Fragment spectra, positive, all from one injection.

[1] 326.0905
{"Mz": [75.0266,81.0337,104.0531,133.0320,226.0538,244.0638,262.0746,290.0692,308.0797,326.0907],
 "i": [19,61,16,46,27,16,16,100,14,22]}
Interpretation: C11H20NO8S+; most likely C11H19NO8S as [M+H]+. No structure assigned. Class: Carboxylic acids and derivatives. Retention time: 4.2 min.
Structure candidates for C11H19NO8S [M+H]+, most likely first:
  0.17 CSCCC(NC(=O)C1OC(O)C(O)C(O)C1O)C(=O)O (in silico)
  0.83 not listed
Peaks:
  75.0266: C3H7S+
  81.0337: C5H5O+
  104.0531: C4H10NS+
  133.0320: C5H9O2S+
  226.0538: C10H12NO3S+
  244.0638: C10H14NO4S+
  262.0746: C10H16NO5S+
  290.0692: C11H16NO6S+
  308.0797: C11H18NO7S+
  326.0907: C11H20NO8S+ precursor

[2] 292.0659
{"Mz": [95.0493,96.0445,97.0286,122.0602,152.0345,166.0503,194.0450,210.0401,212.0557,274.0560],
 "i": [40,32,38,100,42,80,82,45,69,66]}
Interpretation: Formula only (level 4): ion C10H14NO9+; adduct uncertain. Retention time: 4.3 min.
Peaks:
  95.0493: C6H7O+
  96.0445: C5H6NO+
  97.0286: C5H5O2+
  122.0602: C7H8NO+
  152.0345: C7H6NO3+
  166.0503: C8H8NO3+
  194.0450: C9H8NO4+
  210.0401: C9H8NO5+
  212.0557: C9H10NO5+
  274.0560: C10H12NO8+

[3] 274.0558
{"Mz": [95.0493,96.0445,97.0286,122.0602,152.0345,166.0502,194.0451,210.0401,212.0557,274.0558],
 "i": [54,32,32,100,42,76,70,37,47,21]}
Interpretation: Tentative composition C10H12NO8+. May be an in-source fragment of scan 2. Retention time: 4.4 min.
Peaks:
  95.0493: C6H7O+
  96.0445: C5H6NO+
  97.0286: C5H5O2+
  122.0602: C7H8NO+
  152.0345: C7H6NO3+
  166.0502: C8H8NO3+
  194.0451: C9H8NO4+
  210.0401: C9H8NO5+
  212.0557: C9H10NO5+
  274.0558: C10H12NO8+ precursor

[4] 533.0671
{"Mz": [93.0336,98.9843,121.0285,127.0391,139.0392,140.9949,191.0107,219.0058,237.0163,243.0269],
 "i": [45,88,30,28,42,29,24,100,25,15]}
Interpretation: C13H27O18P2+; most likely C13H26O18P2 as [M+H]+. No structure assigned. Class: Organooxygen compounds. Retention time: 4.4 min.
Peaks:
  93.0336: C6H5O+
  98.9843: H4O4P+
  121.0285: C7H5O2+
  127.0391: C6H7O3+
  139.0392: C7H7O3+
  140.9949: C2H6O5P+
  191.0107: C6H8O5P+
  219.0058: C7H8O6P+
  237.0163: C7H10O7P+
  243.0269: C6H12O8P+

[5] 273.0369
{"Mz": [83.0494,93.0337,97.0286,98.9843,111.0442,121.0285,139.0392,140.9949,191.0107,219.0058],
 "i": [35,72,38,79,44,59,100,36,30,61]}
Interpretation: C7H14O9P+; most likely C7H13O9P as [M+H]+. No structure assigned. Retention time: 4.5 min.
Structure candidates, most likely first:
  0.07 C=C(C(=O)O)C(O)C(O)C(O)COP(=O)(O)O as [M+H]+ (in silico)
  0.03 Sedoheptulose 7-phosphate, O=C(CO)C(O)C(O)C(O)C(O)COP(=O)(O)O as [M+H-H2O]+
  0.90 not listed
Peaks:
  83.0494: C5H7O+
  93.0337: C6H5O+
  97.0286: C5H5O2+
  98.9843: H4O4P+
  111.0442: C6H7O2+
  121.0285: C7H5O2+
  139.0392: C7H7O3+
  140.9949: C2H6O5P+
  191.0107: C6H8O5P+
  219.0058: C7H8O6P+

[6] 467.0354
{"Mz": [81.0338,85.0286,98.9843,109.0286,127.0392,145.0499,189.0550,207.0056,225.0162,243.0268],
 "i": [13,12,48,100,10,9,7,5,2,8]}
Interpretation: Ion formula C12H21O15P2+; adduct and structure open. This ion alone may not settle the call. Retention time: 4.6 min.
Peaks:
  81.0338: C5H5O+
  85.0286: C4H5O2+
  98.9843: H4O4P+
  109.0286: C6H5O2+
  127.0392: C6H7O3+
  145.0499: C6H9O4+
  189.0550: C11H9O3+
  207.0056: C6H8O6P+
  243.0268: C6H12O8P+

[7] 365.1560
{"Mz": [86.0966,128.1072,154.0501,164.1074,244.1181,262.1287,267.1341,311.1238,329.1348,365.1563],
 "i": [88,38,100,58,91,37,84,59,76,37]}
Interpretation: C14H25N2O9+; most likely C14H24N2O9 as [M+H]+. No structure assigned. Class: Carboxylic acids and derivatives. Retention time: 4.6 min.
Structure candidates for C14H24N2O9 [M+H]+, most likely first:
  0.15 CC(C)CC(NC(=O)C1OC(O)C(O)C(O)C1O)C(=O)NCC(=O)O (in silico)
  0.85 not listed
Peaks:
  86.0966: C5H12N+
  128.1072: C7H14NO+
  154.0501: C7H8NO3+
  164.1074: C10H14NO+
  244.1181: C11H18NO5+
  262.1287: C11H20NO6+
  267.1341: C13H19N2O4+
  311.1238: C14H19N2O6+
  329.1348: C14H21N2O7+
  365.1563: C14H25N2O9+ precursor

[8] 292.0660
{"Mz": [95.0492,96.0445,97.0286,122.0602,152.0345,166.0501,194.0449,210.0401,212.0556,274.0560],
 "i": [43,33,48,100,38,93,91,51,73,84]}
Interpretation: Precursor ion composition C10H14NO9+; no structure assigned. Retention time: 4.8 min.
Peaks:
  95.0492: C6H7O+
  96.0445: C5H6NO+
  97.0286: C5H5O2+
  122.0602: C7H8NO+
  152.0345: C7H6NO3+
  166.0501: C8H8NO3+
  194.0449: C9H8NO4+
  210.0401: C9H8NO5+
  212.0556: C9H10NO5+
  274.0560: C10H12NO8+

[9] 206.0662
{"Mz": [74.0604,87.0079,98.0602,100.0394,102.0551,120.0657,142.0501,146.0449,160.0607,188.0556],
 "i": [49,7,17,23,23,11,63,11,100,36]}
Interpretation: C7H12NO6+; most likely C7H11NO6 as [M+H]+. No structure assigned. Class: Carboxylic acids and derivatives. Retention time: 4.8 min.
Structure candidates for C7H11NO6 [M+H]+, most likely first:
  0.19 CC(O)C(NC(=O)CC(=O)O)C(=O)O (in silico)
  0.06 2-amino-4-(2-carboxyacetyl)oxybutanoic acid, NC(CCOC(=O)CC(=O)O)C(=O)O
  0.75 not listed
Peaks:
  74.0604: C3H8NO+
  87.0079: C3H3O3+
  98.0602: C5H8NO+
  100.0394: C4H6NO2+
  102.0551: C4H8NO2+
  120.0657: C4H10NO3+
  142.0501: C6H8NO3+
  146.0449: C5H8NO4+
  160.0607: C6H10NO4+
  188.0556: C7H10NO5+

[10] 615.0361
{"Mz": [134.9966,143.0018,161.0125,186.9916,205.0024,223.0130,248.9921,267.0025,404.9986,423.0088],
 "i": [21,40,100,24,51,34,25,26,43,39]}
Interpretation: Unknown. Retention time: 5.0 min.

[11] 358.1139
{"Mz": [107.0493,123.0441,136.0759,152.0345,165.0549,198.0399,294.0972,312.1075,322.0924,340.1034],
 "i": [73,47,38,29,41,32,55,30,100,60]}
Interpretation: C15H20NO9+; most likely C15H19NO9 as [M+H]+. No structure assigned. Retention time: 5.5 min.
Structure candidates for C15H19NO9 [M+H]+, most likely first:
  0.17 O=C(O)C(Cc1ccc(O)cc1)NC(=O)C1OC(O)C(O)C(O)C1O (in silico)
  0.83 not listed
Peaks:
  107.0493: C7H7O+
  123.0441: C7H7O2+
  136.0759: C8H10NO+
  152.0345: C7H6NO3+
  165.0549: C9H9O3+
  198.0399: C8H8NO5+
  294.0972: C14H16NO6+
  312.1075: C14H18NO7+
  322.0924: C15H16NO7+
  340.1034: C15H18NO8+

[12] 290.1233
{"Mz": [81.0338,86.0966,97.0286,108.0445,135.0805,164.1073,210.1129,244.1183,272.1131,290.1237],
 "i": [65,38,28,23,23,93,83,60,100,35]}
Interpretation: Tentative composition C12H20NO7+. Retention time: 5.8 min.
Peaks:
  81.0338: C5H5O+
  86.0966: C5H12N+
  97.0286: C5H5O2+
  108.0445: C6H6NO+
  135.0805: C9H11O+
  164.1073: C10H14NO+
  210.1129: C11H16NO3+
  244.1183: C11H18NO5+
  272.1131: C12H18NO6+
  290.1237: C12H20NO7+ precursor

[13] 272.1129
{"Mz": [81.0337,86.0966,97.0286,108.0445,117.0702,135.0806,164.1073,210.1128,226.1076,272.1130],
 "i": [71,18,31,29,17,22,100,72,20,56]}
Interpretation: Ion formula C12H18NO6+; adduct and structure open. Possibly an in-source product of scan 12. Retention time: 5.8 min.
Peaks:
  81.0337: C5H5O+
  86.0966: C5H12N+
  97.0286: C5H5O2+
  108.0445: C6H6NO+
  117.0702: C9H9+
  135.0806: C9H11O+
  164.1073: C10H14NO+
  210.1128: C11H16NO3+
  226.1076: C11H16NO4+
  272.1130: C12H18NO6+ precursor

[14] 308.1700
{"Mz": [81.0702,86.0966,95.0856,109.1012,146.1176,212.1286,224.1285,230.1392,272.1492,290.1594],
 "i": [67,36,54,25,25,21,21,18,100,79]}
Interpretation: C13H26NO7+; most likely C13H25NO7 as [M+H]+. No structure assigned. Retention time: 6.6 min.
Peaks:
  81.0702: C6H9+
  86.0966: C5H12N+
  95.0856: C7H11+
  109.1012: C8H13+
  146.1176: C7H16NO2+
  212.1286: C11H18NO3+
  224.1285: C12H18NO3+
  230.1392: C11H20NO4+
  272.1492: C13H22NO5+
  290.1594: C13H24NO6+

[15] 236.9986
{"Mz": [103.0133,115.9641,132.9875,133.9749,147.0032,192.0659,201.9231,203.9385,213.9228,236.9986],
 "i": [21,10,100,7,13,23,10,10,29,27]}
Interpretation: Unknown. Retention time: 6.9 min.

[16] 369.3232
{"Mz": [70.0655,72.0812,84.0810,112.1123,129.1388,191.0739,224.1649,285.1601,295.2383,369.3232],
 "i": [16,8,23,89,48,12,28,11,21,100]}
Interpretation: C20H41N4O2+; most likely C20H40N4O2 as [M+H]+. No structure assigned. Retention time: 7.3 min.
Peaks:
  70.0655: C4H8N+
  72.0812: C4H10N+
  84.0810: C5H10N+
  112.1123: C7H14N+
  129.1388: C7H17N2+
  224.1649: C13H22NO2+
  295.2383: C17H31N2O2+
  369.3232: C20H41N4O2+ precursor

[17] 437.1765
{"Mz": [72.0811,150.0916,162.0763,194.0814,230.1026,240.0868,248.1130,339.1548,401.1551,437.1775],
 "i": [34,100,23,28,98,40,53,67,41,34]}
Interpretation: Tentative composition C17H29N2O11+. Retention time: 7.3 min.
Peaks:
  72.0811: C4H10N+
  150.0916: C9H12NO+
  162.0763: C6H12NO4+
  194.0814: C10H12NO3+
  230.1026: C10H16NO5+
  240.0868: C11H14NO5+
  248.1130: C10H18NO6+
  339.1548: C16H23N2O6+
  401.1551: C17H25N2O9+
  437.1775: C17H29N2O11+ precursor

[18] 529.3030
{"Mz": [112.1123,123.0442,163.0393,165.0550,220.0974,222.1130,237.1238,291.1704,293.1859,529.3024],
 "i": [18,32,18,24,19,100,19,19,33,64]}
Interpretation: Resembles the [M+H]+ spectrum of Kukoamine B (NCCCN(CCCCNCCCNC(=O)CCc1ccc(O)c(O)c1)C(=O)CCc1ccc(O)c(O)c1, m/z 531.3177); the precursor differs by -H2. Formula C28H40N4O6, [M+H]+. The scaffold is a hypothesis. Retention time: 7.4 min.
Peaks:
  112.1123: C7H14N+
  123.0442: C7H7O2+
  163.0393: C9H7O3+
  165.0550: C9H9O3+
  220.0974: C12H14NO3+
  222.1130: C12H16NO3+
  291.1704: C16H23N2O3+
  293.1859: C16H25N2O3+
  529.3024: C28H41N4O6+ precursor

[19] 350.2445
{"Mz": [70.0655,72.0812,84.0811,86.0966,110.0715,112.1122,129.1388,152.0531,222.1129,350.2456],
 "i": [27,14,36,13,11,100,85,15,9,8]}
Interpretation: Ion formula C19H32N3O3+; adduct and structure open. This ion alone may not settle the call. Retention time: 7.5 min.
Peaks:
  70.0655: C4H8N+
  72.0812: C4H10N+
  84.0811: C5H10N+
  86.0966: C5H12N+
  110.0715: C5H8N3+
  112.1122: C7H14N+
  129.1388: C7H17N2+
  222.1129: C12H16NO3+
  350.2456: C19H32N3O3+ precursor

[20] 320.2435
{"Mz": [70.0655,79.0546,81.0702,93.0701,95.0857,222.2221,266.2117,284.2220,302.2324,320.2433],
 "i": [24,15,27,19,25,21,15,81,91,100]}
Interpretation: C16H34NO5+; most likely C16H33NO5 as [M+H]+. No structure assigned. Retention time: 7.6 min.
Peaks:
  70.0655: C4H8N+
  79.0546: C6H7+
  81.0702: C6H9+
  93.0701: C7H9+
  95.0857: C7H11+
  222.2221: C15H28N+
  266.2117: C16H28NO2+
  284.2220: C16H30NO3+
  302.2324: C16H32NO4+
  320.2433: C16H34NO5+ precursor

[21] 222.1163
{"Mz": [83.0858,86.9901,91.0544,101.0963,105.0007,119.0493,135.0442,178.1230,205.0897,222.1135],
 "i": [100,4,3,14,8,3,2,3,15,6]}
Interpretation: Ion formula C9H20NO3S+; adduct and structure open. Class: Carboxylic acids and derivatives. Retention time: 7.7 min.
Peaks:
  83.0858: C6H11+
  101.0963: C6H13O+
  105.0007: C3H5O2S+
  205.0897: C9H17O3S+
  222.1135: C9H20NO3S+ precursor

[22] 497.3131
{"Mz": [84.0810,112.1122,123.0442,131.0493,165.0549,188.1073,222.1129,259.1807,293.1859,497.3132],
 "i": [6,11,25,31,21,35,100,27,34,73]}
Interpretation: Level 3: related to the [M+H]+ ion of Kukoamine B, NCCCN(CCCCNCCCNC(=O)CCc1ccc(O)c(O)c1)C(=O)CCc1ccc(O)c(O)c1, with -H2O2 (-34.0055 Da). That gives C28H40N4O4 ([M+H]+). Likely change: H2O2 fewer. The link is tentative. Retention time: 7.8 min.
Peaks:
  84.0810: C5H10N+
  112.1122: C7H14N+
  123.0442: C7H7O2+
  131.0493: C9H7O+
  165.0549: C9H9O3+
  188.1073: C12H14NO+
  222.1129: C12H16NO3+
  259.1807: C16H23N2O+
  293.1859: C16H25N2O3+
  497.3132: C28H41N4O4+ precursor

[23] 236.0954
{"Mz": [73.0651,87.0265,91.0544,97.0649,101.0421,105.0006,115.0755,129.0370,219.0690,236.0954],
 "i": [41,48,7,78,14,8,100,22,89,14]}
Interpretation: Ion formula C9H18NO4S+; adduct and structure open. Class: Carboxylic acids and derivatives. Retention time: 7.9 min.
Peaks:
  73.0651: C4H9O+
  87.0265: C4H7S+
  91.0544: C7H7+
  97.0649: C6H9O+
  101.0421: C5H9S+
  105.0006: C3H5O2S+
  115.0755: C6H11O2+
  129.0370: C6H9OS+
  219.0690: C9H15O4S+
  236.0954: C9H18NO4S+ precursor

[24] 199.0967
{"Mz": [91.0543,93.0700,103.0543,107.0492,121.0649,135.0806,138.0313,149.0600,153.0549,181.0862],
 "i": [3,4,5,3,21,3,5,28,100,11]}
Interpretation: C10H15O4+; most likely C10H14O4 as [M+H]+. No structure assigned. Class: Phenols. Retention time: 8.0 min.
Peaks:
  103.0543: C8H7+
  121.0649: C8H9O+
  149.0600: C9H9O2+
  153.0549: C8H9O3+
  181.0862: C10H13O3+

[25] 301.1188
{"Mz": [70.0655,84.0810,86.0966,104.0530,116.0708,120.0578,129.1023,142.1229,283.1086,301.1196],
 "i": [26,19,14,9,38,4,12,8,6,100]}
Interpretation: Tentative composition C16H17N2O4+. Retention time: 8.0 min.
Peaks:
  70.0655: C4H8N+
  84.0810: C5H10N+
  116.0708: C5H10NO2+
  120.0578: C8H8O+•
  283.1086: C16H15N2O3+
  301.1196: C16H17N2O4+ precursor

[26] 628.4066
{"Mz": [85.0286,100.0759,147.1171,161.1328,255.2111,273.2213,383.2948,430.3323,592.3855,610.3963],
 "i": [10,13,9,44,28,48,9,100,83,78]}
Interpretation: Tentative composition C33H58NO10+. This ion alone may not settle the call. Retention time: 8.1 min.
Peaks:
  85.0286: C4H5O2+
  100.0759: C5H10NO+
  147.1171: C11H15+
  161.1328: C12H17+
  255.2111: C19H27+
  273.2213: C19H29O+
  430.3323: C27H44NO3+
  592.3855: C33H54NO8+
  610.3963: C33H56NO9+

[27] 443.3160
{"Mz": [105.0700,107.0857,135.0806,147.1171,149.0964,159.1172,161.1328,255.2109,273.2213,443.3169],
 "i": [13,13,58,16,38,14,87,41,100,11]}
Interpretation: Ion formula C28H43O4+; adduct and structure open. Retention time: 8.1 min.
Peaks:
  105.0700: C8H9+
  107.0857: C8H11+
  135.0806: C9H11O+
  147.1171: C11H15+
  149.0964: C10H13O+
  159.1172: C12H15+
  161.1328: C12H17+
  255.2109: C19H27+
  273.2213: C19H29O+
  443.3169: C28H43O4+ precursor

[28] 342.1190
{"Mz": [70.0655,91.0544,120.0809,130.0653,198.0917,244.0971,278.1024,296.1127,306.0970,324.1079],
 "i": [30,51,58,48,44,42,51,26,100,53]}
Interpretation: C15H20NO8+; most likely C15H19NO8 as [M+H]+. No structure assigned. Class: Carboxylic acids and derivatives. Retention time: 8.1 min.
Structure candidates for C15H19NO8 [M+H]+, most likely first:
  0.13 O=C(O)C(Cc1ccccc1)NCC(=O)C(O)C(O)C(O)C(=O)O
  0.11 O=C(O)C(Cc1ccccc1)NC(=O)C1OC(O)C(O)C(O)C1O (in silico)
  0.76 not listed
Peaks:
  70.0655: C4H8N+
  91.0544: C7H7+
  120.0809: C8H10N+
  130.0653: C9H8N+
  198.0917: C13H12NO+
  244.0971: C14H14NO3+
  278.1024: C14H16NO5+
  296.1127: C14H18NO6+
  306.0970: C15H16NO6+
  324.1079: C15H18NO7+

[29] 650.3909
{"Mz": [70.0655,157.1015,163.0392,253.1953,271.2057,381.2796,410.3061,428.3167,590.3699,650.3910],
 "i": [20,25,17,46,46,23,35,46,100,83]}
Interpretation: C35H56NO10+; most likely C35H55NO10 as [M+H]+. No structure assigned. Class: Steroids and steroid derivatives. Retention time: 8.1 min.
Peaks:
  70.0655: C4H8N+
  157.1015: C12H13+
  163.0392: C9H7O3+
  253.1953: C19H25+
  271.2057: C19H27O+
  381.2796: C26H37O2+
  410.3061: C27H40NO2+
  428.3167: C27H42NO3+
  590.3699: C33H52NO8+
  650.3910: C35H56NO10+ precursor

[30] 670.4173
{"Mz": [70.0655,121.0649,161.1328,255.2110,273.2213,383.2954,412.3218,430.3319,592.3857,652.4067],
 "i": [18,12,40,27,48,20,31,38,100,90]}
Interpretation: C35H60NO11+; most likely C35H59NO11 as [M+H]+. No structure assigned. Class: Steroids and steroid derivatives. Retention time: 8.2 min.
Peaks:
  70.0655: C4H8N+
  121.0649: C8H9O+
  161.1328: C12H17+
  255.2110: C19H27+
  273.2213: C19H29O+
  383.2954: C26H39O2+
  412.3218: C27H42NO2+
  430.3319: C27H44NO3+
  592.3857: C33H54NO8+
  652.4067: C35H58NO10+

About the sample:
Source given for the study: Solanum lycopersicum
Instrument: Q Exactive
Preparation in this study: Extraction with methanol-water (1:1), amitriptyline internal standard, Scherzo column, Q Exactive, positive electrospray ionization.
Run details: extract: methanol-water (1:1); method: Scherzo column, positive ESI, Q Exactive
Dataset: Tomato Endophyte Positive Mode
